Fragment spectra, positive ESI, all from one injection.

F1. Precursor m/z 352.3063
high, > 50 %:
89.060
mid, 10–50 %:
133.086 / 85.101 [C6H13+] / 71.085 [C5H11+] / 195.123 [C8H19O5+] / 177.113 / 57.071 [C4H9+]
low, ≤ 10 %:
335.281 [C18H39O5+] / 107.068 / 87.043 / 60.079 / 179.015 / 147.081 / 117.088 / 137.097 / 69.072
Interpretation: Likely formula C18H38O5 ([M+NH4]+, ion C18H42NO5+). Likely class: Organooxygen compounds. RT = 988 s.
Possible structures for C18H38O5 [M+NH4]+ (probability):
2-[2-[2-(2-decoxyethoxy)ethoxy]ethoxy]ethanol, CCCCCCCCCCOCCOCCOCCOCCO, p=0.37
2-[2-[2-[2-(8-methylnonoxy)ethoxy]ethoxy]ethoxy]ethanol, CC(C)CCCCCCCOCCOCCOCCOCCO, p=0.05
something else, p=0.58

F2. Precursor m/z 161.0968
high, > 50 %:
161.097 [precursor]
mid, 10–50 %:
121.065 [C8H9O+] / 133.102 [C10H13+] / 105.070 [C8H9+] / 119.046 / 118.078 [C9H10+•] / 79.054 [C6H7+] / 146.069 / 101.017 / 142.981
low, ≤ 10 %:
129.004 / 91.054 [C7H7+] / 55.018 [C3H3O+] / 145.066 / 98.952 / 56.942 / 105.861 / 115.052 / 88.984 / 146.094 / 105.872 / 85.023 / 118.111 / 105.115 / 121.124 / 129.028
Interpretation: The ion is C11H13O+. RT = 834 s

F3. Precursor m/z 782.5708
high, > 50 %:
184.074
mid, 10–50 %:
782.567 [precursor] / 723.492 [C39H73NaO8P+] / 599.503 / 146.982 [C2H5NaO4P+]
low, ≤ 10 %:
86.097 [C5H12N+] / 705.100 / 724.502 / 577.525 / 69.070 / 125.001
Interpretation: The ion is C42H82NNaO8P+. Likely class: Glycerophospholipids. RT = 998 s

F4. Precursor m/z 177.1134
high, > 50 %:
177.113 [precursor] / 89.060 [C4H9O2+]
mid, 10–50 %:
80.055
low, ≤ 10 %:
144.915 / 145.051 / 144.986 / 73.066 / 131.009 / 85.100 [C6H13+] / 73.027 / 146.064
Interpretation: The ion is C8H17O4+. RT = 900 s

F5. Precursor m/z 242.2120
high, > 50 %:
69.071 [C5H9+] / 67.054 [C5H7+] / 95.085 [C7H11+] / 83.085 [C6H11+]
mid, 10–50 %:
109.101 [C8H13+] / 192.940 / 88.076 / 147.113 / 189.165 [C14H21+] / 123.114 / 55.053 [C4H7+] / 115.076 [C6H11O2+] / 161.130 / 93.070 [C7H9+] / 182.918 / 113.040 / 166.938 / 85.063 / 205.931 / 157.965 / 128.979 / 196.939 / 125.094 / 97.099 / 152.063 / 111.080 [C7H11O+] / 163.947 / 165.167
low, ≤ 10 %:
97.063 / 184.204 / 158.048 / 119.976 / 191.939 / 67.078 / 183.959 / 157.991
Interpretation: The ion is C14H28NO2+. RT = 848 s

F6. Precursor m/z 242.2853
high, > 50 %:
57.070 [C4H9+] / 71.086 [C5H11+]
mid, 10–50 %:
242.285 [precursor] / 85.101 [C6H13+]
low, ≤ 10 %:
224.008 / 95.085 / 99.115 / 192.937 / 192.990 / 93.067
Interpretation: The ion is C16H36N+. Likely class: Organonitrogen compounds. RT = 957 s

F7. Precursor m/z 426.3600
high, > 50 %:
426.360 [precursor] / 85.028 [C4H5O2+]
mid, 10–50 %:
186.224 / 215.256 / 187.226 / 71.085 [C5H11+]
low, ≤ 10 %:
167.179 / 58.071 / 103.056 / 214.254 [C14H32N+] / 268.081 / 367.287 / 60.081 [C3H10N+] / 57.070 [C4H9+] / 119.054 / 247.169 / 249.221 [C17H29O+] / 254.243 / 149.134 [C11H17+] / 255.161 [C14H23O4+] / 111.117 [C8H15+] / 123.118 / 113.134 / 265.249 / 167.139 / 69.068 / 300.806 / 130.157 / 202.058 / 109.101
Interpretation: acylcarnitine; CAR 18:1; C25H47NO4; [M+H]+. RT = 976 s

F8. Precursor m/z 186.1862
high, > 50 %:
186.187 [precursor] / 57.071 [C4H9+]
mid, 10–50 %:
85.101 [C6H13+]
low, ≤ 10 %:
71.084 / 122.001 / 138.983 / 99.118
Interpretation: The ion is C11H24NO+. RT = 933 s

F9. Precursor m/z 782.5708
high, > 50 %:
184.074
mid, 10–50 %:
782.568 [precursor] / 723.496 [C39H73NaO8P+]
low, ≤ 10 %:
146.982 [C2H5NaO4P+] / 599.502 / 86.097 [C5H12N+] / 60.081 / 577.521 / 83.086
Interpretation: The ion is C42H82NNaO8P+. Likely class: Glycerophospholipids. RT = 967 s

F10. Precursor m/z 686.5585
high, > 50 %:
525.416 [C31H57O6+]
mid, 10–50 %:
57.070 [C4H9+] / 497.384 [C29H53O6+] / 99.117 [C7H15+] / 526.418
low, ≤ 10 %:
664.716 / 81.068 / 80.053 / 73.065 [C4H9O+] / 146.096 / 89.060 / 446.208 / 498.396 / 511.934 / 559.714 / 676.684 / 100.119 / 517.405 / 386.098 / 683.393 / 472.268 / 523.583 / 155.006
Interpretation: Likely formula C39H72O8 ([M+NH4]+, ion C39H76NO8+). RT = 961 s.
Possible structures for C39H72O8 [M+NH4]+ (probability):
CCCCCCCCCC(=O)OCC(COC(=O)C(CC)CCCC)(COC(=O)C(CC)CCCC)COC(=O)C(CC)CCCC (in silico), p=0.13
something else, p=0.87

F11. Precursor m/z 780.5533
high, > 50 %:
780.552 [precursor] / 721.480 [C39H71NaO8P+] / 597.487
mid, 10–50 %:
146.983 [C2H5NaO4P+] / 86.097 [C5H12N+]
low, ≤ 10 %:
81.073 / 575.506 [C37H67O4+] / 524.317 / 478.330 [C24H49NO6P+] / 598.486 / 722.481 / 573.488 / 313.271 / 69.067 / 760.281 / 697.476 / 599.500 / 328.162 / 184.071 / 745.465 / 736.586 / 551.514 / 441.233 / 622.853 / 595.468 / 621.476 / 441.198 / 611.736 / 551.743 / 756.544 / 571.465 / 599.672 / 95.084 / 247.747
Interpretation: Likely formula C42H80NO8P ([M+Na]+, ion C42H80NNaO8P+). Likely class: Glycerophospholipids. RT = 992 s

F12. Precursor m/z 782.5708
high, > 50 %:
184.074
mid, 10–50 %:
782.571 [precursor] / 723.493 [C39H73NaO8P+] / 86.097 [C5H12N+] / 599.499 [C37H68NaO4+]
low, ≤ 10 %:
146.983 [C2H5NaO4P+] / 185.074 / 577.520 / 724.498 / 237.143 / 89.060
Interpretation: The ion is C42H82NNaO8P+. Likely class: Glycerophospholipids. RT = 936 s

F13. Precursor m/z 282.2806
high, > 50 %:
69.070 [C5H9+] / 109.101 [C8H13+] / 97.103
mid, 10–50 %:
282.281 [precursor] / 57.070 [C4H9+] / 100.077 / 55.054 [C4H7+] / 135.116 / 85.103 / 125.093 / 121.101 [C9H13+] / 252.985 / 137.134 / 83.085 [C6H11+] / 114.094 / 97.065 [C6H9O+] / 72.044 [C3H6NO+] / 170.155 / 81.070 [C6H9+] / 200.011 / 71.085 / 123.118 [C9H15+] / 128.107 [C7H14NO+] / 163.144 / 231.912 / 84.961 / 111.080 [C7H11O+] / 265.248 / 247.244 / 86.061 [C4H8NO+] / 67.053 [C5H7+]
low, ≤ 10 %:
67.097 / 177.165 / 153.128 [C10H17O+] / 266.020 / 125.135
Interpretation: The ion is C18H36NO+. RT = 930 s

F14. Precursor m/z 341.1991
high, > 50 %:
149.059 [C9H9O2+] / 267.123 [C14H19O5+] / 107.049 [C7H7O+] / 323.187 [C18H27O5+]
mid, 10–50 %:
163.110 / 101.059 [C5H9O2+] / 161.081 [C7H13O4+] / 83.049 [C5H7O+] / 93.073 / 172.055 / 272.911 / 254.910 / 71.048 [C4H7O+] / 119.070 [C5H11O3+] / 265.167 / 156.145 / 255.160 [C14H23O4+] / 205.120 / 253.011 / 213.243 / 285.129
low, ≤ 10 %:
89.058 / 135.082 / 123.117 [C9H15+] / 145.004 / 268.137 / 140.913 / 71.067 / 113.059 [C6H9O2+] / 277.204 / 149.023 [C8H5O3+] / 102.967 / 240.997 / 331.173 / 195.138 [C12H19O2+] / 128.071
Interpretation: Likely formula C18H28O6 ([M+H]+, ion C18H29O6+). Likely class: Benzene and substituted derivatives. RT = 869 s.
Possible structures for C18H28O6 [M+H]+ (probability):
CC(C)(C)c1cc(CCC(=O)OCC(CO)(CO)CO)ccc1O (in silico), p=0.21
something else, p=0.79

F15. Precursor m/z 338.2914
high, > 50 %:
89.060 / 60.081
mid, 10–50 %:
195.122 [C8H19O5+] / 133.086 / 71.086 [C5H11+] / 85.101 [C6H13+]
low, ≤ 10 %:
321.269 / 139.008 / 215.199 / 69.070 [C5H9+] / 67.054 [C5H7+] / 72.089 / 57.069 [C4H9+] / 135.119 / 117.090 [C6H13O2+] / 151.104 / 171.176 / 203.142 / 321.311 / 91.075 / 320.222 / 162.916 / 320.169 / 177.113 / 83.086 / 297.105 / 302.881
Interpretation: The ion is C17H40NO5+. Likely class: Organooxygen compounds. RT = 953 s

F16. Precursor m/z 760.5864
high, > 50 %:
760.588 [precursor]
low, ≤ 10 %:
184.073 [C5H15NO4P+] / 753.439 / 728.394 / 698.422 / 753.758 / 750.740 / 177.111 / 723.909 / 742.559 / 751.089 / 750.618 / 86.093 / 729.026 / 744.911 / 576.225 / 386.876 / 740.941 / 667.332
Interpretation: phosphatidylcholine; PC 34:1; C42H82NO8P; [M+H]+. RT = 856 s

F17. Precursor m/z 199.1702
high, > 50 %:
69.071 [C5H9+]
mid, 10–50 %:
55.055 [C4H7+] / 111.114 / 57.071
low, ≤ 10 %:
166.938 / 124.963
Interpretation: The ion is C12H23O2+. RT = 983 s.
Possible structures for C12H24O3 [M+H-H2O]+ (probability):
CC(C)C(=O)OCC(C)(C)C(O)C(C)C, p=0.10
something else, p=0.90

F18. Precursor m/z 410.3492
high, > 50 %:
89.060
mid, 10–50 %:
133.086 / 57.071 / 71.086 [C5H11+] / 239.151 / 85.101 [C6H13+] / 83.085 [C6H11+] / 73.066 / 343.196 / 117.089 / 113.132 [C8H17+]
low, ≤ 10 %:
199.204 / 91.074 / 393.321 [C21H45O6+] / 243.229 / 177.115 / 103.056 / 224.056 / 221.139 / 151.097 [C6H15O4+] / 195.138 [C12H19O2+] / 97.101 [C7H13+] / 392.344 / 264.163 / 80.054 / 295.191 / 155.177 / 394.319 / 344.197 / 319.197 / 89.893 / 346.978 / 309.248
Interpretation: Likely formula C21H44O6 ([M+NH4]+, ion C21H48NO6+). Likely class: Organooxygen compounds. RT = 1022 s.
Possible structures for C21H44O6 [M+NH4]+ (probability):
2-[2-[2-[2-(2-undecoxyethoxy)ethoxy]ethoxy]ethoxy]ethanol, CCCCCCCCCCCOCCOCCOCCOCCOCCO, p=0.44
CCCCCCCC(C)CCOCCOCCOCCOCCOCCO, p=0.07
CCCCCCC(C)CCCOCCOCCOCCOCCOCCO, p=0.05
CCCCCCCCC(C)COCCOCCOCCOCCOCCO, p=0.05
CC(C)CCCCCCCCOCCOCCOCCOCCOCCO, p=0.04
something else, p=0.35

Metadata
Species: Mus musculus
Acquired on: 6545 Q-TOF LC/MS
Run details: latitude and longitude as deposited: 40.00 N, 83.02 W; health: ARDS; treatment: ARDS, sham treatment; extract: chloroform-methanol-water (1:3:1); material: bronchoalveolar lavage fluid
Study: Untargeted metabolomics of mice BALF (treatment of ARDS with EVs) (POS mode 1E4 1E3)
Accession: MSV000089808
